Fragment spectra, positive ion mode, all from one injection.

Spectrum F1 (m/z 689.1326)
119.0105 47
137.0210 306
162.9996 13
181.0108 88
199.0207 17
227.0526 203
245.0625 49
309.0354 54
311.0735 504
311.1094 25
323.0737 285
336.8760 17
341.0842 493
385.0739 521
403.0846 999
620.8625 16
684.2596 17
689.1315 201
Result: C29H30NaO18+; most likely C29H30O18 as [M+Na]+. No structure assigned. Class: Flavonoids. Confidence 0.99. RT 4.6 min.
Assigned peaks: 689.1315 precursor | 403.0846 C14H20NaO12+ | 385.0739 C14H18NaO11+ | 341.0842 C13H18NaO9+ | 323.0737 C13H16NaO8+ | 311.0735 C12H16NaO8+ | 245.0625 C8H14NaO7+ | 227.0526 C8H12NaO6+ | 181.0108 C6H6NaO5+ | 137.0210 C5H6NaO3+ | 119.0105 C5H4NaO2+
Ranked candidates for C29H30O18 [M+Na]+: 13% CC(=O)OCC1OC(OC2C(Oc3c(-c4ccc(O)cc4)oc4cc(O)cc(O)c4c3=O)OC(C(=O)O)C(O)C2O)C(O)C(O)C1O (in silico) | 87% other

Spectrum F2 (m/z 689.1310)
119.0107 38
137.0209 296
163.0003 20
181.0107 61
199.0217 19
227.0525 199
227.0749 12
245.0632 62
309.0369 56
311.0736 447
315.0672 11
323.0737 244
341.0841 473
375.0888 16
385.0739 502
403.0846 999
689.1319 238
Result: C29H30NaO18+; most likely C29H30O18 as [M+Na]+. No structure assigned. Confidence 0.99. RT 4.7 min.
Assigned peaks: 689.1319 precursor | 403.0846 C14H20NaO12+ | 385.0739 C14H18NaO11+ | 341.0841 C13H18NaO9+ | 323.0737 C13H16NaO8+ | 311.0736 C12H16NaO8+ | 309.0369 C15H10NaO6+ | 245.0632 C8H14NaO7+ | 227.0525 C8H12NaO6+ | 181.0107 C6H6NaO5+ | 137.0209 C5H6NaO3+
Ranked candidates for C29H30O18 [M+Na]+: 13% CC(=O)OCC1OC(OC2C(Oc3c(-c4ccc(O)cc4)oc4cc(O)cc(O)c4c3=O)OC(C(=O)O)C(O)C2O)C(O)C(O)C1O (in silico) | 87% other

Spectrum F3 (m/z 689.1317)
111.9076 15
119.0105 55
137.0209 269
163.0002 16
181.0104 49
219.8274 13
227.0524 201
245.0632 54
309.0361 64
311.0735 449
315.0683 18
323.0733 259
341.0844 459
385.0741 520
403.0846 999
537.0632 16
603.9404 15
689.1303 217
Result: C29H30NaO18+; most likely C29H30O18 as [M+Na]+. No structure assigned. Confidence 0.99. RT 4.7 min.
Assigned peaks: 689.1303 precursor | 403.0846 C14H20NaO12+ | 385.0741 C14H18NaO11+ | 341.0844 C13H18NaO9+ | 323.0733 C13H16NaO8+ | 311.0735 C12H16NaO8+ | 309.0361 C15H10NaO6+ | 245.0632 C8H14NaO7+ | 227.0524 C8H12NaO6+ | 181.0104 C6H6NaO5+ | 137.0209 C5H6NaO3+ | 119.0105 C5H4NaO2+
Ranked candidates for C29H30O18 [M+Na]+: 13% CC(=O)OCC1OC(OC2C(Oc3c(-c4ccc(O)cc4)oc4cc(O)cc(O)c4c3=O)OC(C(=O)O)C(O)C2O)C(O)C(O)C1O (in silico) | 87% other

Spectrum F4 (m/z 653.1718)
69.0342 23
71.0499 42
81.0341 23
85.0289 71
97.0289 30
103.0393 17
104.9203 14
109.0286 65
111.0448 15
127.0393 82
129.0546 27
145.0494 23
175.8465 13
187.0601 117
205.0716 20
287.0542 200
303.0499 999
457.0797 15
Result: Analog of Sinocrassoside C1 (CC1OC(Oc2cc(O)c3c(=O)c(OC4OC(CO)C(O)C(O)C4O)c(-c4ccc(O)cc4)oc3c2O)C(O)C(O)C1O); mass difference +42.0106, +C2H2O. Ion C29H33O17+, neutral C29H32O17. The scaffold is a hypothesis. RT 4.7 min.
Assigned peaks: 303.0499 C15H11O7+ | 127.0393 C6H7O3+ | 111.0448 C6H7O2+ | 109.0286 C6H5O2+ | 103.0393 C4H7O3+ | 97.0289 C5H5O2+ | 85.0289 C4H5O2+ | 81.0341 C5H5O+ | 71.0499 C4H7O+ | 69.0342 C4H5O+

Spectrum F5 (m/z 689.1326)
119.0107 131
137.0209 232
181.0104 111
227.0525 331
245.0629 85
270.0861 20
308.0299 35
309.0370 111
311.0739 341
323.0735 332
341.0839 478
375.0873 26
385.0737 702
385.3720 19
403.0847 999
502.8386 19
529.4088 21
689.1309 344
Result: C29H30NaO18+; most likely C29H30O18 as [M+Na]+. No structure assigned. Confidence 0.99. RT 4.7 min.
Assigned peaks: 689.1309 precursor | 403.0847 C14H20NaO12+ | 385.0737 C14H18NaO11+ | 341.0839 C13H18NaO9+ | 323.0735 C13H16NaO8+ | 311.0739 C12H16NaO8+ | 309.0370 C15H10NaO6+ | 245.0629 C8H14NaO7+ | 227.0525 C8H12NaO6+ | 181.0104 C6H6NaO5+ | 137.0209 C5H6NaO3+ | 119.0107 C5H4NaO2+
Ranked candidates for C29H30O18 [M+Na]+: 13% CC(=O)OCC1OC(OC2C(Oc3c(-c4ccc(O)cc4)oc4cc(O)cc(O)c4c3=O)OC(C(=O)O)C(O)C2O)C(O)C(O)C1O (in silico) | 87% other

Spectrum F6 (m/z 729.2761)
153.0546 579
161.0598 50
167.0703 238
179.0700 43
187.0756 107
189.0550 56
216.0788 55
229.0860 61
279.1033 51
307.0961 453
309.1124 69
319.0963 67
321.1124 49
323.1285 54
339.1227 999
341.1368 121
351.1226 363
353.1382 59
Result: Composition C37H45O15+; not identified further. Confidence 0.92. RT 4.7 min.
Assigned peaks: 353.1382 C21H21O5+ | 351.1226 C21H19O5+ | 341.1368 C20H21O5+ | 339.1227 C20H19O5+ | 323.1285 C20H19O4+ | 321.1124 C20H17O4+ | 319.0963 C20H15O4+ | 309.1124 C19H17O4+ | 307.0961 C19H15O4+ | 229.0860 C14H13O3+ | 189.0550 C11H9O3+ | 187.0756 C12H11O2+ | 179.0700 C10H11O3+ | 167.0703 C9H11O3+ | 161.0598 C10H9O2+ | 153.0546 C8H9O3+

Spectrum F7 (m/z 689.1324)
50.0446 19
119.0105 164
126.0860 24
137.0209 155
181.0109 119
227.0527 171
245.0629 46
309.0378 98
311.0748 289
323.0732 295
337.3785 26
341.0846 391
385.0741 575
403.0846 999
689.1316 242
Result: C29H30NaO18+; most likely C29H30O18 as [M+Na]+. No structure assigned. Confidence 0.99. RT 4.7 min.
Assigned peaks: 689.1316 precursor | 403.0846 C14H20NaO12+ | 385.0741 C14H18NaO11+ | 341.0846 C13H18NaO9+ | 323.0732 C13H16NaO8+ | 309.0378 C15H10NaO6+ | 245.0629 C8H14NaO7+ | 227.0527 C8H12NaO6+ | 181.0109 C6H6NaO5+ | 137.0209 C5H6NaO3+ | 119.0105 C5H4NaO2+
Ranked candidates for C29H30O18 [M+Na]+: 13% CC(=O)OCC1OC(OC2C(Oc3c(-c4ccc(O)cc4)oc4cc(O)cc(O)c4c3=O)OC(C(=O)O)C(O)C2O)C(O)C(O)C1O (in silico) | 87% other

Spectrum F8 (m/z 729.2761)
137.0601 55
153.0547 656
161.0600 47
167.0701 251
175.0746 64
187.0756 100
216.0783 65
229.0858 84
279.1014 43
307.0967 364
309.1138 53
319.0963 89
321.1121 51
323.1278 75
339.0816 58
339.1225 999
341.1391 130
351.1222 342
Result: Composition C37H45O15+; not identified further. Confidence 0.92. RT 4.7 min.
Assigned peaks: 351.1222 C21H19O5+ | 341.1391 C20H21O5+ | 339.1225 C20H19O5+ | 323.1278 C20H19O4+ | 321.1121 C20H17O4+ | 319.0963 C20H15O4+ | 309.1138 C19H17O4+ | 307.0967 C19H15O4+ | 279.1014 C18H15O3+ | 229.0858 C14H13O3+ | 187.0756 C12H11O2+ | 175.0746 C11H11O2+ | 167.0701 C9H11O3+ | 161.0600 C10H9O2+ | 153.0547 C8H9O3+ | 137.0601 C8H9O2+

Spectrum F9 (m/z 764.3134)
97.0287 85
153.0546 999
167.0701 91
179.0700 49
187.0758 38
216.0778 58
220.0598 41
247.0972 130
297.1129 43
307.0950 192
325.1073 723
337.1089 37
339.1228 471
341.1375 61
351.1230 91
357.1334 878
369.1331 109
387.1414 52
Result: C37H50NO16+; most likely C37H46O16 as [M+NH4]+. No structure assigned. Class: 2-arylbenzofuran flavonoids. Confidence 0.97. RT 4.8 min.
Assigned peaks: 369.1331 C21H21O6+ | 357.1334 C20H21O6+ | 351.1230 C21H19O5+ | 341.1375 C20H21O5+ | 339.1228 C20H19O5+ | 325.1073 C19H17O5+ | 297.1129 C18H17O4+ | 247.0972 C14H15O4+ | 220.0598 C11H10NO4+ | 179.0700 C10H11O3+ | 167.0701 C9H11O3+ | 153.0546 C8H9O3+ | 97.0287 C5H5O2+
Ranked candidates for C37H46O16 [M+NH4]+: 12% COc1cc(C(O)C(CO)Oc2c(OC)cc(C3Oc4c(OC)cc(C=CCO)cc4C3COC3OC(CO)C(O)C(O)C3O)cc2OC)ccc1O | 3% COc1cc(C(O)C(CO)Oc2c(OC)cc(C3Oc4c(OC)cc(C=CCO)cc4C3CO)cc2OC)ccc1OC1OC(CO)C(O)C(O)C1O (in silico) | 85% other

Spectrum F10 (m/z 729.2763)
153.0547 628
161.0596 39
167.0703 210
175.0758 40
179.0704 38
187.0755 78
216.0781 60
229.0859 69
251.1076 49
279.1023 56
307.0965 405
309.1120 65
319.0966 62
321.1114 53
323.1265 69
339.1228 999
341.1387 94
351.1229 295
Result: Composition C37H45O15+; not identified further. Confidence 0.92. RT 4.8 min.
Assigned peaks: 351.1229 C21H19O5+ | 341.1387 C20H21O5+ | 339.1228 C20H19O5+ | 323.1265 C20H19O4+ | 321.1114 C20H17O4+ | 319.0966 C20H15O4+ | 309.1120 C19H17O4+ | 307.0965 C19H15O4+ | 279.1023 C18H15O3+ | 251.1076 C17H15O2+ | 229.0859 C14H13O3+ | 187.0755 C12H11O2+ | 167.0703 C9H11O3+ | 153.0547 C8H9O3+

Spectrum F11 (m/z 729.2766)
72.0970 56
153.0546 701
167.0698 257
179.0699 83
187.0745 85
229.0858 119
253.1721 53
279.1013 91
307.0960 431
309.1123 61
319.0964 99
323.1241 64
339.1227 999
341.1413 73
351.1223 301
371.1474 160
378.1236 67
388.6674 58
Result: Composition C37H45O15+; not identified further. Confidence 0.92. RT 4.8 min.
Assigned peaks: 371.1474 C21H23O6+ | 351.1223 C21H19O5+ | 339.1227 C20H19O5+ | 319.0964 C20H15O4+ | 309.1123 C19H17O4+ | 307.0960 C19H15O4+ | 279.1013 C18H15O3+ | 229.0858 C14H13O3+ | 187.0745 C12H11O2+ | 179.0699 C10H11O3+ | 167.0698 C9H11O3+ | 153.0546 C8H9O3+

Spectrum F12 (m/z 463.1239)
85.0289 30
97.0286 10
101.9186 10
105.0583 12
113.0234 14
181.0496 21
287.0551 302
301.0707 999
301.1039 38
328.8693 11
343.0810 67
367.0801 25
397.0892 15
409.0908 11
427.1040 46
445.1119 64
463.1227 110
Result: Composition C22H23O11+; not identified further. Confidence 1.00. RT 4.8 min.
Assigned peaks: 463.1227 precursor | 445.1119 C22H21O10+ | 427.1040 C22H19O9+ | 343.0810 C18H15O7+ | 301.0707 C16H13O6+ | 287.0551 C15H11O6+

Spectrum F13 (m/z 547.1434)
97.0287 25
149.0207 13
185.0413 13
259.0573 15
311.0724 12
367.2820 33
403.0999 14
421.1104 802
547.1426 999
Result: C24H28NaO13+; most likely C24H28O13 as [M+Na]+. No structure assigned. Class: Organooxygen compounds. Confidence 0.96. RT 4.8 min.
Assigned peaks: 547.1426 precursor | 421.1104 C18H22NaO10+
Ranked candidates for C24H28O13 [M+Na]+: 14% Cc1occc(=O)c1OC1OC(COC2OCC(O)(COC(=O)c3ccccc3)C2O)C(O)C(O)C1O (in silico) | 3% Cc1occc(=O)c1OC1OC(CO)C(O)C(O)C1OC1OCC(O)(COC(=O)c2ccccc2)C1O (in silico) | 83% other

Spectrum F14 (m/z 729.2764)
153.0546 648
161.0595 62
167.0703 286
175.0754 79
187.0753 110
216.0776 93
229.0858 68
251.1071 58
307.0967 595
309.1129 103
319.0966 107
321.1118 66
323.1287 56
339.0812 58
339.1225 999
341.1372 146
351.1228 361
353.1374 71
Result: Composition C37H45O15+; not identified further. Confidence 0.92. RT 4.8 min.
Assigned peaks: 353.1374 C21H21O5+ | 351.1228 C21H19O5+ | 341.1372 C20H21O5+ | 339.1225 C20H19O5+ | 323.1287 C20H19O4+ | 321.1118 C20H17O4+ | 319.0966 C20H15O4+ | 309.1129 C19H17O4+ | 307.0967 C19H15O4+ | 251.1071 C17H15O2+ | 229.0858 C14H13O3+ | 187.0753 C12H11O2+ | 175.0754 C11H11O2+ | 167.0703 C9H11O3+ | 161.0595 C10H9O2+ | 153.0546 C8H9O3+

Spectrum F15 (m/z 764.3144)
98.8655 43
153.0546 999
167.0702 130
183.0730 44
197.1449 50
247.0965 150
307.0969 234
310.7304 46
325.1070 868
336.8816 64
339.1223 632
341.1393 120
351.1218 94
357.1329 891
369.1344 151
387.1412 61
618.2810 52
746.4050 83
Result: C37H50NO16+; most likely C37H46O16 as [M+NH4]+. No structure assigned. Confidence 0.97. RT 4.8 min.
Assigned peaks: 369.1344 C21H21O6+ | 357.1329 C20H21O6+ | 351.1218 C21H19O5+ | 341.1393 C20H21O5+ | 339.1223 C20H19O5+ | 325.1070 C19H17O5+ | 307.0969 C19H15O4+ | 247.0965 C14H15O4+ | 167.0702 C9H11O3+ | 153.0546 C8H9O3+
Ranked candidates for C37H46O16 [M+NH4]+: 12% COc1cc(C(O)C(CO)Oc2c(OC)cc(C3Oc4c(OC)cc(C=CCO)cc4C3COC3OC(CO)C(O)C(O)C3O)cc2OC)ccc1O | 3% COc1cc(C(O)C(CO)Oc2c(OC)cc(C3Oc4c(OC)cc(C=CCO)cc4C3CO)cc2OC)ccc1OC1OC(CO)C(O)C(O)C1O (in silico) | 85% other

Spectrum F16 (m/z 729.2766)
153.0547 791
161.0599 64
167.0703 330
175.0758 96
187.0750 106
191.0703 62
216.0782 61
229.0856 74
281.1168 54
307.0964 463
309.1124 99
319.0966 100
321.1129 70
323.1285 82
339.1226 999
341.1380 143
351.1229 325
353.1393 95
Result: Composition C37H45O15+; not identified further. Confidence 0.92. RT 4.8 min.
Assigned peaks: 353.1393 C21H21O5+ | 351.1229 C21H19O5+ | 341.1380 C20H21O5+ | 339.1226 C20H19O5+ | 323.1285 C20H19O4+ | 321.1129 C20H17O4+ | 319.0966 C20H15O4+ | 309.1124 C19H17O4+ | 307.0964 C19H15O4+ | 281.1168 C18H17O3+ | 229.0856 C14H13O3+ | 191.0703 C11H11O3+ | 187.0750 C12H11O2+ | 175.0758 C11H11O2+ | 167.0703 C9H11O3+ | 161.0599 C10H9O2+ | 153.0547 C8H9O3+

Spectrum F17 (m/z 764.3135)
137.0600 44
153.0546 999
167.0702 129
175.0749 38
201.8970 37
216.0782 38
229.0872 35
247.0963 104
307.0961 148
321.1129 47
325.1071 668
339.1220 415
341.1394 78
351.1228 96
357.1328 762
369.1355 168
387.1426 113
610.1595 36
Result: C37H50NO16+; most likely C37H46O16 as [M+NH4]+. No structure assigned. Confidence 0.98. RT 4.9 min.
Assigned peaks: 387.1426 C21H23O7+ | 369.1355 C24H19NO3+• | 357.1328 C20H21O6+ | 351.1228 C21H19O5+ | 341.1394 C20H21O5+ | 339.1220 C20H19O5+ | 325.1071 C19H17O5+ | 321.1129 C20H17O4+ | 307.0961 C19H15O4+ | 247.0963 C14H15O4+ | 167.0702 C9H11O3+ | 153.0546 C8H9O3+ | 137.0600 C8H9O2+
Ranked candidates for C37H46O16 [M+NH4]+: 13% COc1cc(C(O)C(CO)Oc2c(OC)cc(C3Oc4c(OC)cc(C=CCO)cc4C3COC3OC(CO)C(O)C(O)C3O)cc2OC)ccc1O | 3% COc1cc(C(O)C(CO)Oc2c(OC)cc(C3Oc4c(OC)cc(C=CCO)cc4C3CO)cc2OC)ccc1OC1OC(CO)C(O)C(O)C1O (in silico) | 84% other

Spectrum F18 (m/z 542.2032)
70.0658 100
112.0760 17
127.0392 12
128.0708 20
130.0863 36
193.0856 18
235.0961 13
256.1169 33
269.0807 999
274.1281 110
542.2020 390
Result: Composition C28H32NO10+; not identified further. Confidence 0.99. RT 4.9 min.
Assigned peaks: 542.2020 precursor | 274.1281 C12H20NO6+ | 269.0807 C16H13O4+ | 70.0658 C4H8N+

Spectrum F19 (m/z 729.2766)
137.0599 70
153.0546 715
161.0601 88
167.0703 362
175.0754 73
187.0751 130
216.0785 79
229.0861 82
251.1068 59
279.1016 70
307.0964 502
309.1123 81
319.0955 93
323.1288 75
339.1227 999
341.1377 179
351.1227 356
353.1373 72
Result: Composition C37H45O15+; not identified further. Confidence 0.92. RT 4.9 min.
Assigned peaks: 353.1373 C21H21O5+ | 351.1227 C21H19O5+ | 341.1377 C20H21O5+ | 339.1227 C20H19O5+ | 323.1288 C20H19O4+ | 319.0955 C20H15O4+ | 309.1123 C19H17O4+ | 307.0964 C19H15O4+ | 279.1016 C18H15O3+ | 251.1068 C17H15O2+ | 229.0861 C14H13O3+ | 187.0751 C12H11O2+ | 175.0754 C11H11O2+ | 167.0703 C9H11O3+ | 161.0601 C10H9O2+ | 153.0546 C8H9O3+ | 137.0599 C8H9O2+

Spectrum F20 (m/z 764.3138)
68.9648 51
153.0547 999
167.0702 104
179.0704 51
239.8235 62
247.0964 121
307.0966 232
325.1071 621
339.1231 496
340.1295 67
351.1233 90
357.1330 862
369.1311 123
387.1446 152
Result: C37H50NO16+; most likely C37H46O16 as [M+NH4]+. No structure assigned. Confidence 0.98. RT 4.9 min.
Assigned peaks: 387.1446 C21H23O7+ | 357.1330 C20H21O6+ | 351.1233 C21H19O5+ | 339.1231 C20H19O5+ | 325.1071 C19H17O5+ | 307.0966 C19H15O4+ | 247.0964 C14H15O4+ | 179.0704 C10H11O3+ | 167.0702 C9H11O3+ | 153.0547 C8H9O3+
Ranked candidates for C37H46O16 [M+NH4]+: 13% COc1cc(C(O)C(CO)Oc2c(OC)cc(C3Oc4c(OC)cc(C=CCO)cc4C3COC3OC(CO)C(O)C(O)C3O)cc2OC)ccc1O | 3% COc1cc(C(O)C(CO)Oc2c(OC)cc(C3Oc4c(OC)cc(C=CCO)cc4C3CO)cc2OC)ccc1OC1OC(CO)C(O)C(O)C1O (in silico) | 84% other

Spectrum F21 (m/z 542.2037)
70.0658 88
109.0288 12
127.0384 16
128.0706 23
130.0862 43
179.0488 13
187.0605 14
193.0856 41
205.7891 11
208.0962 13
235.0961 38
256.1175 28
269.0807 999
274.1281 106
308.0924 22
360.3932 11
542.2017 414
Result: Composition C28H32NO10+; not identified further. Confidence 0.99. RT 4.9 min.
Assigned peaks: 542.2017 precursor | 274.1281 C12H20NO6+ | 269.0807 C16H13O4+ | 193.0856 C11H13O3+ | 130.0862 C6H12NO2+ | 70.0658 C4H8N+

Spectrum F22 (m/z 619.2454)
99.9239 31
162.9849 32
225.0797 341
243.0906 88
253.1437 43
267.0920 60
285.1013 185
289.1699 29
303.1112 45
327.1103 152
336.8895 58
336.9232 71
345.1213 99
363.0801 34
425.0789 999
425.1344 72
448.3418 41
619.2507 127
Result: No annotation. RT 4.9 min.

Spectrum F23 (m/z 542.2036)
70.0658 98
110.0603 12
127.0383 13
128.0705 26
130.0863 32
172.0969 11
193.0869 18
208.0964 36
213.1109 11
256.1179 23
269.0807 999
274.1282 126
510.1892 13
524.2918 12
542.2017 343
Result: Composition C28H32NO10+; not identified further. Confidence 0.99. RT 4.9 min.
Assigned peaks: 542.2017 precursor | 274.1282 C12H20NO6+ | 269.0807 C16H13O4+ | 70.0658 C4H8N+

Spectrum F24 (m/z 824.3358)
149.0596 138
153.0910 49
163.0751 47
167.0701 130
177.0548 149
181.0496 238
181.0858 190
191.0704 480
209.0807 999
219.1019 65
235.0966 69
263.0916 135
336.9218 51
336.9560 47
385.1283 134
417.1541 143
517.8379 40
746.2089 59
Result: C39H54NO18+; most likely C39H50O18 as [M+NH4]+. No structure assigned. Confidence 0.97. RT 5.0 min.
Assigned peaks: 417.1541 C22H25O8+ | 385.1283 C21H21O7+ | 263.0916 C14H15O5+ | 235.0966 C13H15O4+ | 219.1019 C13H15O3+ | 209.0807 C11H13O4+ | 191.0704 C11H11O3+ | 181.0858 C10H13O3+ | 181.0496 C9H9O4+ | 177.0548 C10H9O3+ | 167.0701 C9H11O3+ | 163.0751 C10H11O2+ | 153.0910 C9H13O2+ | 149.0596 C9H9O2+
Ranked candidates for C39H50O18 [M+NH4]+: 9% COc1cc(C2OCC3C(c4cc(OC)c(OC(CO)C(O)c5cc(OC)c(OC6OC(CO)C(O)C(O)C6O)c(OC)c5)c(OC)c4)OCC23)cc(OC)c1O | 7% COc1cc(C(O)C(CO)Oc2c(OC)cc(C3OCC4C(c5cc(OC)c(OC6OC(CO)C(O)C(O)C6O)c(OC)c5)OCC34)cc2OC)cc(OC)c1O | 84% other

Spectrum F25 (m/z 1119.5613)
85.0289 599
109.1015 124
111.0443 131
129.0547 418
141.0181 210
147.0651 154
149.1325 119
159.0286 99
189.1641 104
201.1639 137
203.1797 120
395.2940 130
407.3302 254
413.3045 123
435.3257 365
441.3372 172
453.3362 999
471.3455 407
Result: C54H87O24+; most likely C54H86O24 as [M+H]+. No structure assigned. Confidence 0.93. RT 5.1 min.
Assigned peaks: 471.3455 C30H47O4+ | 453.3362 C30H45O3+ | 441.3372 C29H45O3+ | 435.3257 C30H43O2+ | 413.3045 C27H41O3+ | 407.3302 C29H43O+ | 395.2940 C27H39O2+ | 203.1797 C15H23+ | 201.1639 C15H21+ | 189.1641 C14H21+ | 159.0286 C6H7O5+ | 149.1325 C11H17+ | 147.0651 C6H11O4+ | 141.0181 C6H5O4+ | 129.0547 C6H9O3+ | 111.0443 C6H7O2+ | 109.1015 C8H13+ | 85.0289 C4H5O2+

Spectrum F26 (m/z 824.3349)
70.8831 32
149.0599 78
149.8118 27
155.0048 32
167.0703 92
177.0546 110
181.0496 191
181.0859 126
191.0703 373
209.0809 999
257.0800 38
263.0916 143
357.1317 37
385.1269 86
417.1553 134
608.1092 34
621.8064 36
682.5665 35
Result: C39H54NO18+; most likely C39H50O18 as [M+NH4]+. No structure assigned. Confidence 0.97. RT 5.1 min.
Assigned peaks: 417.1553 C22H25O8+ | 385.1269 C21H21O7+ | 263.0916 C14H15O5+ | 209.0809 C11H13O4+ | 191.0703 C11H11O3+ | 181.0859 C10H13O3+ | 181.0496 C9H9O4+ | 177.0546 C10H9O3+ | 167.0703 C9H11O3+ | 149.0599 C9H9O2+
Ranked candidates for C39H50O18 [M+NH4]+: 9% COc1cc(C2OCC3C(c4cc(OC)c(OC(CO)C(O)c5cc(OC)c(OC6OC(CO)C(O)C(O)C6O)c(OC)c5)c(OC)c4)OCC23)cc(OC)c1O | 7% COc1cc(C(O)C(CO)Oc2c(OC)cc(C3OCC4C(c5cc(OC)c(OC6OC(CO)C(O)C(O)C6O)c(OC)c5)OCC34)cc2OC)cc(OC)c1O | 84% other

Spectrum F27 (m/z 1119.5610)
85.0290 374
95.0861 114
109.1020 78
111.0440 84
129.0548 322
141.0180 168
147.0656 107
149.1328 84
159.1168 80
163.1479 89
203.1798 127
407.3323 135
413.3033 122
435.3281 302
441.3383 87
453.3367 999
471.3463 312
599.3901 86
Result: C54H87O24+; most likely C54H86O24 as [M+H]+. No structure assigned. Confidence 0.93. RT 5.1 min.
Assigned peaks: 471.3463 C30H47O4+ | 453.3367 C30H45O3+ | 441.3383 C29H45O3+ | 435.3281 C30H43O2+ | 413.3033 C27H41O3+ | 407.3323 C29H43O+ | 203.1798 C15H23+ | 163.1479 C12H19+ | 159.1168 C12H15+ | 149.1328 C11H17+ | 147.0656 C6H11O4+ | 141.0180 C6H5O4+ | 129.0548 C6H9O3+ | 111.0440 C6H7O2+ | 109.1020 C8H13+ | 95.0861 C7H11+ | 85.0290 C4H5O2+

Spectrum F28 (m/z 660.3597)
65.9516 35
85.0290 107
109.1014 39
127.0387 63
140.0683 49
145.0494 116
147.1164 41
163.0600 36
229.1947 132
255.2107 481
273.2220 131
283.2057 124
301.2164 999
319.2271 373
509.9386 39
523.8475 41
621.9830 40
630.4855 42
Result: C32H54NO13+; most likely C32H50O13 as [M+NH4]+. No structure assigned. Class: Prenol lipids. Confidence 0.98. RT 5.3 min.
Assigned peaks: 319.2271 C20H31O3+ | 301.2164 C20H29O2+ | 283.2057 C20H27O+ | 273.2220 C19H29O+ | 255.2107 C19H27+ | 229.1947 C17H25+ | 147.1164 C11H15+ | 145.0494 C6H9O4+ | 127.0387 C6H7O3+ | 85.0290 C4H5O2+

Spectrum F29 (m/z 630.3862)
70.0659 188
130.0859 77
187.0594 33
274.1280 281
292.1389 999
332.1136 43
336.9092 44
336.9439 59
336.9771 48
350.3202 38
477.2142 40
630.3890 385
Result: Unknown. RT 5.3 min.

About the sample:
Organism or sample type: Dalea mollis
MS platform: Orbitrap Fusion
Study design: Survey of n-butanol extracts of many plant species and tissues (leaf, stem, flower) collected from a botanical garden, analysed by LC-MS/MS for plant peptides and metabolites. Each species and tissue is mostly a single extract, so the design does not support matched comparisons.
Setting: botanical garden, adult live plants
Title: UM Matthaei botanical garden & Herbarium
Keywords: Plant peptides
